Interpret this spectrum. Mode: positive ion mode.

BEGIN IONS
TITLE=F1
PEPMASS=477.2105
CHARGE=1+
83.0489 6 C5H7O+
85.0282 5 C4H5O2+
157.0857 4
193.0855 22 C11H13O3+
194.0916 3
205.0853 4
211.0954 4
247.0961 7 C14H15O4+
257.1170 3
273.0740 4
285.1115 52 C17H17O4+ loss of C8H16O5
286.1143 5
291.0855 100 C15H15O6+ loss of C10H18O3
292.0889 9
303.1218 73 C17H19O5+ loss of C8H14O4
304.1251 7
313.1422 4 C19H21O4+ loss of C6H12O5
329.1012 20 C18H17O6+ loss of C7H16O3
341.1373 7 C20H21O5+ loss of C5H12O4
359.1479 4 C20H23O6+ loss of C5H10O3
375.1425 4
385.1261 4
397.1631 18 C23H25O6+ loss of C2H8O3
423.1801 4 C25H27O6+ loss of 3 H2O
433.1841 5 C23H29O8+ loss of C2H4O
441.1902 5 C25H29O7+ loss of 2 H2O
459.2003 11 C25H31O8+ loss of H2O
477.2112 14 precursor
END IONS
Ion formula C25H33O9+; adduct and structure open. Confidence 0.91. tR 4.3 min.
Candidates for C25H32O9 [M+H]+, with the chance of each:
CC=C(C)C(=O)OC1C(=O)OC2CC3C(C)=CC(=O)C(O)C3(C)C3C4(O)OCC23C1C(C)C4O (5%)
CC(C)=CC(=O)OC1C(=O)OC2CC3C(C)=CC(=O)C(O)C3(C)C3C4(O)OCC23C1C(C)C4O (4%)
CC=C(C)C(=O)OC1C2C(C)=CC(=O)C(O)C2(C)C2C3(O)OCC24C(CC(=O)OC14)C(C)C3O (3%)
something else (88%)

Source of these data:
Organism listed for the study: Alternaria
Acquired on: Q Exactive
Extract: ethyl acetate
Time: 3 weeks
Method: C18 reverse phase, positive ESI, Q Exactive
Material: fungal culture extract
Project: Chemical and Genetic Fungal Diversity
MassIVE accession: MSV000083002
